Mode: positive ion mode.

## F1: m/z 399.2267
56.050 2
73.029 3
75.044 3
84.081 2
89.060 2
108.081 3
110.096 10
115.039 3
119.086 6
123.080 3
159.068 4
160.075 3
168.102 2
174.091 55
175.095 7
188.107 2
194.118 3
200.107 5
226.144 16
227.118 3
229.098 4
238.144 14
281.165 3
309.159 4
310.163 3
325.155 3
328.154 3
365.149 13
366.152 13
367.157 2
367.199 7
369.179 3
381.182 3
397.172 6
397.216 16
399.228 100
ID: C23H30N2O4, [M+H]+: Mitragynine or an isomer (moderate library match). CCC1CN2CCc3c([nH]c4cccc(OC)c34)C2CC1C(=COC)C(=O)OC. Retention 28.4 min.
Fragment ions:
110.096: C7H12N+
160.075: C10H10NO+
168.102: C9H14NO2+
174.091: C11H12NO+
194.118: C11H16NO2+
200.107: C13H14NO+ loss of C10H17NO3
226.144: C12H20NO3+ loss of C11H11NO
238.144: C13H20NO3+ loss of C10H11NO
328.154: C19H22NO4+ loss of C4H9N
399.228: precursor

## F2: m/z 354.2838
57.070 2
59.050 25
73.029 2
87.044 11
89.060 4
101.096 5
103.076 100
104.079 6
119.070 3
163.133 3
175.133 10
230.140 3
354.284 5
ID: Likely formula C17H36O6 ([M+NH4]+, ion C17H40NO6+). Estimated probability 0.94. Retention 28.4 min.
Fragment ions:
59.050: C3H7O+
87.044: C4H7O2+
101.096: C6H13O+
103.076: C5H11O2+
175.133: C9H19O3+ loss of C8H21NO3
354.284: precursor
Ranked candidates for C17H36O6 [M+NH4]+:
CCCCOCCOCCOCOCCOCCOCCCC, p=42%
something else, p=58%

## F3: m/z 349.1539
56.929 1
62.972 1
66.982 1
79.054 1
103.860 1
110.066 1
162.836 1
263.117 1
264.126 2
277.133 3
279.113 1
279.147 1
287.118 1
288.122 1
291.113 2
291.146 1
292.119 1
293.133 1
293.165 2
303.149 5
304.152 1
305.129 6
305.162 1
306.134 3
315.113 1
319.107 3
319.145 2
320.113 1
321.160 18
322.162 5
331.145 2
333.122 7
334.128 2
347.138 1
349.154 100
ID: Likely formula C21H20N2O3 ([M+H]+, ion C21H21N2O3+). Estimated probability 0.93. Retention 28.4 min.
Fragment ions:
263.117: C17H15N2O+ loss of C4H6O2
277.133: C18H17N2O+ loss of C3H4O2
279.113: C17H15N2O2+ loss of C4H6O
287.118: C19H15N2O+ loss of C2H6O2
291.113: C18H15N2O2+ loss of C3H6O
293.165: C19H21N2O+ loss of C2O2
303.149: C20H19N2O+ loss of CH2O2
305.129: C19H17N2O2+ loss of C2H4O
315.113: C20H15N2O2+ loss of CH6O
319.107: C19H15N2O3+ loss of C2H6
319.145: C20H19N2O2+ loss of CH2O
321.160: C20H21N2O2+ loss of CO
331.145: C21H19N2O2+ loss of H2O
333.122: C20H17N2O3+ loss of CH4
349.154: precursor

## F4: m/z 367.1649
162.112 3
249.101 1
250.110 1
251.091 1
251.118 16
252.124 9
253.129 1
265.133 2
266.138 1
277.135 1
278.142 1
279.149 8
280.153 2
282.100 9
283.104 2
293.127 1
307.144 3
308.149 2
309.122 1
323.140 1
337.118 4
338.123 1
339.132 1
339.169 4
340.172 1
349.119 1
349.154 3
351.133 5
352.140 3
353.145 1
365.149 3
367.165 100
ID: Ion formula C21H23N2O4+; adduct and structure open. May be an in-source fragment. Estimated probability 1.00. Retention 28.4 min.
Fragment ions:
162.112: C7H16NO3+
251.118: C16H15N2O+ loss of C5H8O3
252.124: C13H18NO4+ loss of C8H5N
265.133: C17H17N2O+ loss of C4H6O3
279.149: C18H19N2O+ loss of C3H4O3
282.100: C16H14N2O3+•
293.127: C18H17N2O2+ loss of C3H6O2
307.144: C19H19N2O2+ loss of C2H4O2
309.122: C18H17N2O3+ loss of C3H6O
323.140: C19H19N2O3+ loss of C2H4O
337.118: C19H17N2O4+ loss of C2H6
339.169: C20H23N2O3+ loss of CO
349.154: C21H21N2O3+ loss of H2O
351.133: C20H19N2O4+ loss of CH4
367.165: precursor

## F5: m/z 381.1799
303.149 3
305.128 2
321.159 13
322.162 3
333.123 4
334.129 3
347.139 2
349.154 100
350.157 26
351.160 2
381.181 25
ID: Likely formula C22H24N2O4 ([M+H]+, ion C22H25N2O4+). Estimated probability 0.97. Retention 28.4 min.
Fragment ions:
321.159: C20H21N2O2+ loss of C2H4O2
333.123: C20H17N2O3+ loss of C2H8O
349.154: C21H21N2O3+ loss of CH4O
381.181: precursor
Ranked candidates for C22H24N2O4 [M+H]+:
CCC12C=CC(=O)N3CCC4(C(=C(C(=O)OC)C1)Nc1cc(OC)ccc14)C32, p=8%
CCC12C=CCN3CCC4(C(=Nc5cc(OC)ccc54)C(C(=O)OC)C1=O)C32, p=4%
something else, p=88%

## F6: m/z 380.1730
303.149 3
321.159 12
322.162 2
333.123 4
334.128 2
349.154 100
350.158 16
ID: Level 4: C17H23FN5O4+. Retention 28.5 min.
Fragment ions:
349.154: C16H20FN5O3+•

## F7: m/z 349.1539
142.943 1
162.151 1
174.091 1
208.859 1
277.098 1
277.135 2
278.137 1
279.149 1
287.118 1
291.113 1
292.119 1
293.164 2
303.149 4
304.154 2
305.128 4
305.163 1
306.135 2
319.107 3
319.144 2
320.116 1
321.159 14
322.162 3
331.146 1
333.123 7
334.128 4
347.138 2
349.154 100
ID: Ion formula C21H21N2O3+; adduct and structure open. Estimated probability 1.00. Possibly an in-source product of F5. Retention 28.5 min.
Fragment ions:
174.091: C11H12NO+ loss of C10H9NO2
277.098: C17H13N2O2+ loss of C4H8O
277.135: C18H17N2O+ loss of C3H4O2
279.149: C18H19N2O+ loss of C3H2O2
287.118: C19H15N2O+ loss of C2H6O2
291.113: C18H15N2O2+ loss of C3H6O
293.164: C19H21N2O+ loss of C2O2
303.149: C20H19N2O+ loss of CH2O2
305.128: C19H17N2O2+ loss of C2H4O
305.163: C20H21N2O+ loss of CO2
306.135: C19H18N2O2+•
319.107: C19H15N2O3+ loss of C2H6
319.144: C20H19N2O2+ loss of CH2O
321.159: C20H21N2O2+ loss of CO
331.146: C21H19N2O2+ loss of H2O
333.123: C20H17N2O3+ loss of CH4
349.154: precursor

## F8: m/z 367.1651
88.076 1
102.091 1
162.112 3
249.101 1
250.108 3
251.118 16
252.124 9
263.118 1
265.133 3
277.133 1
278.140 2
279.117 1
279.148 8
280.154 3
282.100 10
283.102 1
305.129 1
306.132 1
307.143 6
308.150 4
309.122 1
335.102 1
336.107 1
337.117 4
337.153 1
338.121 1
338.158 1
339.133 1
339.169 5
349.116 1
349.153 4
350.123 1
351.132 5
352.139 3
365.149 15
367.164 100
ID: Ion formula C21H23N2O4+; adduct and structure open. May be an in-source fragment. Estimated probability 1.00. Retention 28.5 min.
Fragment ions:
88.076: C4H10NO+
102.091: C5H12NO+
162.112: C7H16NO3+
249.101: C16H13N2O+ loss of C5H10O3
250.108: C13H16NO4+ loss of C8H7N
251.118: C16H15N2O+ loss of C5H8O3
252.124: C13H18NO4+ loss of C8H5N
263.118: C17H15N2O+ loss of C4H8O3
265.133: C17H17N2O+ loss of C4H6O3
277.133: C18H17N2O+ loss of C3H6O3
278.140: C15H20NO4+ loss of C6H3N
279.148: C18H19N2O+ loss of C3H4O3
282.100: C16H14N2O3+•
305.129: C19H17N2O2+ loss of C2H6O2
307.143: C19H19N2O2+ loss of C2H4O2
309.122: C18H17N2O3+ loss of C3H6O
337.117: C19H17N2O4+ loss of C2H6
339.133: C19H19N2O4+ loss of C2H4
339.169: C20H23N2O3+ loss of CO
367.164: precursor

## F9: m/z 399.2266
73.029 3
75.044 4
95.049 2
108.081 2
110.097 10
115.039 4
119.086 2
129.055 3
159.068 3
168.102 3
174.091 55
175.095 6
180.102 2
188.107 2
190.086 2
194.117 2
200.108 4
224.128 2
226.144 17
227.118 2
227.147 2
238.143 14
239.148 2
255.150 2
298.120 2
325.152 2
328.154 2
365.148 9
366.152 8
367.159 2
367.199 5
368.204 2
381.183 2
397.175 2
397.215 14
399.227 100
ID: Formula C23H30N2O4, ion [M+H]+. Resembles Mitragynine (CCC1CN2CCc3c([nH]c4cccc(OC)c34)C2CC1C(=COC)C(=O)OC) but not peak for peak; possibly an isomer. Class: Corynanthean-type alkaloids. Retention 28.5 min.
Fragment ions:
110.097: C7H12N+
129.055: C6H9O3+
168.102: C9H14NO2+
174.091: C11H12NO+
194.117: C11H16NO2+
200.108: C13H14NO+ loss of C10H17NO3
226.144: C12H20NO3+ loss of C11H11NO
238.143: C13H20NO3+ loss of C10H11NO
328.154: C19H22NO4+ loss of C4H9N
399.227: precursor

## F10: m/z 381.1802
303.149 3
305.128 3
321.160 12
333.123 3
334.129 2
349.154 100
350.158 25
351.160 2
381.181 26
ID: Likely formula C22H24N2O4 ([M+H]+, ion C22H25N2O4+). Estimated probability 0.97. Retention 28.5 min.
Fragment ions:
321.160: C20H21N2O2+ loss of C2H4O2
349.154: C21H21N2O3+ loss of CH4O
381.181: precursor
Ranked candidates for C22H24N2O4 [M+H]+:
CCC12C=CC(=O)N3CCC4(C(=C(C(=O)OC)C1)Nc1cc(OC)ccc14)C32, p=8%
CCC12C=CCN3CCC4(C(=Nc5cc(OC)ccc54)C(C(=O)OC)C1=O)C32, p=4%
something else, p=88%

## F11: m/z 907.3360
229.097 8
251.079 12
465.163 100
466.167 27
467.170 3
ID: Not annotated. Retention 28.5 min.

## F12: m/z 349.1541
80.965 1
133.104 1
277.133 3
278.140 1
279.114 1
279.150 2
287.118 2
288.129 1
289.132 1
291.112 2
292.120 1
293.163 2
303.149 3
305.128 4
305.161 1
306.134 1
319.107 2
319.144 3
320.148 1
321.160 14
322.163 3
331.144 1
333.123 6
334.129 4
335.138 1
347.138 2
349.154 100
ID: Likely formula C21H20N2O3 ([M+H]+, ion C21H21N2O3+). Estimated probability 0.94. Retention 28.5 min.
Fragment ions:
277.133: C18H17N2O+ loss of C3H4O2
279.114: C17H15N2O2+ loss of C4H6O
279.150: C18H19N2O+ loss of C3H2O2
287.118: C19H15N2O+ loss of C2H6O2
291.112: C18H15N2O2+ loss of C3H6O
292.120: C18H16N2O2+•
293.163: C19H21N2O+ loss of C2O2
303.149: C20H19N2O+ loss of CH2O2
305.128: C19H17N2O2+ loss of C2H4O
319.107: C19H15N2O3+ loss of C2H6
319.144: C20H19N2O2+ loss of CH2O
321.160: C20H21N2O2+ loss of CO
331.144: C21H19N2O2+ loss of H2O
333.123: C20H17N2O3+ loss of CH4
335.138: C20H19N2O3+ loss of CH2
349.154: precursor

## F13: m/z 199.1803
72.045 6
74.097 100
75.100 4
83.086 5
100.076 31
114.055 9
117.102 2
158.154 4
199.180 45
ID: Likely formula C11H22N2O ([M+H]+, ion C11H23N2O+). Estimated probability 0.95. Retention 28.6 min.
Fragment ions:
72.045: C3H6NO+ loss of C8H17N
74.097: C4H12N+ loss of C7H11NO
83.086: C6H11+ loss of C5H12N2O
100.076: C5H10NO+ loss of C6H13N
158.154: C9H20NO+ loss of C2H3N
199.180: precursor
Ranked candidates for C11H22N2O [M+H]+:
3-cyclohexyl-1,1-diethylurea, CCN(CC)C(=O)NC1CCCCC1, p=20%
something else, p=80%

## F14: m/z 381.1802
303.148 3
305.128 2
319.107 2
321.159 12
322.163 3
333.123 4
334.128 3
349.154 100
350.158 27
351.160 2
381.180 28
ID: Ion formula C22H25N2O4+; adduct and structure open. May be an in-source fragment. Estimated probability 1.00. Retention 28.6 min.
Fragment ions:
321.159: C20H21N2O2+ loss of C2H4O2
349.154: C21H21N2O3+ loss of CH4O
381.180: precursor

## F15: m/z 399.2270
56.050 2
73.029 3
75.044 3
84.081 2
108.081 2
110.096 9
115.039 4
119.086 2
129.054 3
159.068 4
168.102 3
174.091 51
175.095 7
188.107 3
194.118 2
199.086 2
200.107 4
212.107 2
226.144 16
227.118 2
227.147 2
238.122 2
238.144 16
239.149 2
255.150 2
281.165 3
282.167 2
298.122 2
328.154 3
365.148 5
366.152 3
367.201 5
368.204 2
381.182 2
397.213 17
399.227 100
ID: Tentative: Mitragynine (C23H30N2O4, [M+H]+), CCC1CN2CCc3c([nH]c4cccc(OC)c34)C2CC1C(=COC)C(=O)OC, or a close isomer. (Corynanthean-type alkaloids). Retention 28.6 min.
Fragment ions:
84.081: C5H10N+
108.081: C7H10N+
110.096: C7H12N+
129.054: C6H9O3+
168.102: C9H14NO2+
174.091: C11H12NO+
188.107: C12H14NO+
194.118: C11H16NO2+
200.107: C13H14NO+ loss of C10H17NO3
212.107: C14H14NO+ loss of C9H17NO3
226.144: C12H20NO3+ loss of C11H11NO
238.144: C13H20NO3+ loss of C10H11NO
255.150: C16H19N2O+ loss of C7H12O3
328.154: C19H22NO4+ loss of C4H9N
367.201: C22H27N2O3+ loss of CH4O
399.227: precursor

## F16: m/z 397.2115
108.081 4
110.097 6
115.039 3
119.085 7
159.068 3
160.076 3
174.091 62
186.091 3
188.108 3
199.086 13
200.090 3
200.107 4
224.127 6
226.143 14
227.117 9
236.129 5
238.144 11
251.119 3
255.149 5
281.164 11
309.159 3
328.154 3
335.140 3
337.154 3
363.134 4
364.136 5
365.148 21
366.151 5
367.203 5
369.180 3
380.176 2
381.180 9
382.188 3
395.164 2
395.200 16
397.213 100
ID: Likely formula C23H28N2O4 ([M+H]+, ion C23H29N2O4+). Estimated probability 0.92. Retention 28.6 min.
Fragment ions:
108.081: C7H10N+
110.097: C7H12N+
115.039: C5H7O3+
119.085: C9H11+
160.076: C10H10NO+
174.091: C11H12NO+
186.091: C12H12NO+
188.108: C12H14NO+
199.086: C12H11N2O+ loss of C11H18O3
200.107: C13H14NO+ loss of C10H15NO3
226.143: C12H20NO3+ loss of C11H9NO
227.117: C14H15N2O+ loss of C9H14O3
236.129: C13H18NO3+ loss of C10H11NO
238.144: C13H20NO3+ loss of C10H9NO
251.119: C16H15N2O+ loss of C7H14O3
255.149: C16H19N2O+ loss of C7H10O3
281.164: C18H21N2O+ loss of C5H8O3
309.159: C19H21N2O2+ loss of C4H8O2
328.154: C19H22NO4+ loss of C4H7N
335.140: C20H19N2O3+ loss of C3H10O
337.154: C20H21N2O3+ loss of C3H8O
367.203: C22H27N2O3+ loss of CH2O
369.180: C21H25N2O4+ loss of C2H4
381.180: C22H25N2O4+ loss of CH4
397.213: precursor
Ranked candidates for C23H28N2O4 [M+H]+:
Paynantheine, C=CC1CN2CCc3c([nH]c4cccc(OC)c34)C2CC1C(=COC)C(=O)OC, p=44%
something else, p=56%

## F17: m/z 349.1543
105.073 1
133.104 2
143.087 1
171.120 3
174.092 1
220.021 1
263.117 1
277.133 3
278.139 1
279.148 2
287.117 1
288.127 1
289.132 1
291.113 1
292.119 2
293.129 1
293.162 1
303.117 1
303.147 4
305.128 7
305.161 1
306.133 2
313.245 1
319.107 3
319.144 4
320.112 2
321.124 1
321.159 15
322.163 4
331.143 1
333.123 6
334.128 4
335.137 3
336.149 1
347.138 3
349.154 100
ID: Likely formula C21H20N2O3 ([M+H]+, ion C21H21N2O3+). Estimated probability 0.93. Retention 28.6 min.
Fragment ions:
174.092: C11H12NO+ loss of C10H9NO2
263.117: C17H15N2O+ loss of C4H6O2
277.133: C18H17N2O+ loss of C3H4O2
279.148: C18H19N2O+ loss of C3H2O2
287.117: C19H15N2O+ loss of C2H6O2
289.132: C19H17N2O+ loss of C2H4O2
291.113: C18H15N2O2+ loss of C3H6O
293.129: C18H17N2O2+ loss of C3H4O
305.128: C19H17N2O2+ loss of C2H4O
319.107: C19H15N2O3+ loss of C2H6
319.144: C20H19N2O2+ loss of CH2O
321.124: C19H17N2O3+ loss of C2H4
321.159: C20H21N2O2+ loss of CO
331.143: C21H19N2O2+ loss of H2O
333.123: C20H17N2O3+ loss of CH4
335.137: C20H19N2O3+ loss of CH2
349.154: precursor

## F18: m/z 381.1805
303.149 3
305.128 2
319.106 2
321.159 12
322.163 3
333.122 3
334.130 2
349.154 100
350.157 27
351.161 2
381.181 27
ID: Ion formula C22H25N2O4+; adduct and structure open. May be an in-source fragment. Estimated probability 1.00. Retention 28.6 min.
Fragment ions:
321.159: C20H21N2O2+ loss of C2H4O2
349.154: C21H21N2O3+ loss of CH4O
381.181: precursor

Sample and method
Organism or sample type: Mitragyna speciosa
Mass spectrometer: Q Exactive Plus
Run details: strain: red vein; material: leaf; method: positive mode, Q Exactive Plus
Dataset: Mitragyna speciosa alkaloid fraction from MeOH crude extract
Accession: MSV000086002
